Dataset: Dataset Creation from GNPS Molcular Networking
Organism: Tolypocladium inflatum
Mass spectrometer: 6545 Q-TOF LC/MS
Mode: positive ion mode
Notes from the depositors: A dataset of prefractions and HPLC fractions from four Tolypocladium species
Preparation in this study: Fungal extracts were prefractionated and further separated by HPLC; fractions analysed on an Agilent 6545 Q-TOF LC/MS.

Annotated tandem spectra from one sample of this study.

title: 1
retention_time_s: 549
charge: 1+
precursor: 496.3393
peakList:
  184.0730: 999  # C5H15NO4P+
  104.1069: 921  # C5H14NO+
  496.3385: 624  # C24H51NO7P+ (precursor)
  313.2728: 194
  478.3291: 180  # C24H49NO6P+
  60.0810: 61  # C3H10N+
  185.0744: 60
  155.0098: 60  # C3H8O5P+
  88.0387: 58  # C3H6NO2+
  326.2675: 58
-> Level 3: LPC 16:0 | C24H50NO7P | [M+H]+. The spectrum gives chain length, not branching or attachment site.

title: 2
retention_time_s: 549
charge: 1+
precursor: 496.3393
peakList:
  184.0729: 999  # C5H15NO4P+
  104.1067: 943  # C5H14NO+
  86.0964: 539  # C5H12N+
  124.9995: 288  # C2H6O4P+
  60.0811: 185  # C3H10N+
  236.1489: 182
  57.0705: 146  # C4H9+
  105.1101: 92
  88.0393: 87  # C3H6NO2+
  166.0628: 69  # C5H13NO3P+
-> Fragments are those of a lysophosphatidylcholine. Mass fits LPC 16:0, C24H50NO7P, as [M+H]+.

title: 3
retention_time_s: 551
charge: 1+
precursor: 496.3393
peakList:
  184.0736: 999  # C5H15NO4P+
  104.1073: 939  # C5H14NO+
  480.3708: 592
  313.2740: 542  # C19H37O3+
  236.1496: 477
  496.3417: 357  # C24H51NO7P+ (precursor)
  88.0393: 300  # C3H6NO2+
  478.3295: 237  # C24H49NO6P+
  106.0502: 189  # C3H8NO3+
  239.2380: 132  # C16H31O+
-> Fragments are those of a lysophosphatidylcholine. Mass fits LPC 16:0, C24H50NO7P, as [M+H]+. Branching and the place of the chain on the backbone are not determined.

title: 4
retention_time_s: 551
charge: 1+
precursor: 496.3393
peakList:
  58.0654: 999  # C3H8N+
  57.0339: 739  # C3H5O+
  86.0973: 738  # C5H12N+
  59.0735: 680
  104.1066: 627  # C5H14NO+
  125.0005: 619  # C2H6O4P+
  60.0814: 468  # C3H10N+
  67.0546: 392  # C5H7+
  236.1495: 320
  57.0699: 280  # C4H9+
-> Composition C24H51NO7P+; not identified further.

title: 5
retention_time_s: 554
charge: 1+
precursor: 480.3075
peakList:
  339.2909: 999  # C21H39O3+
  270.2792: 180  # C17H36NO+
  340.7110: 126
  88.0394: 87  # C3H6NO2+
  442.8000: 78
  72.0828: 70
  70.0297: 67  # C3H4NO+
  339.2601: 62
  452.1732: 62
  284.1833: 61
-> [M+H]+ of LPE 18:1, C23H46NO7P (rule-based lipid annotation).
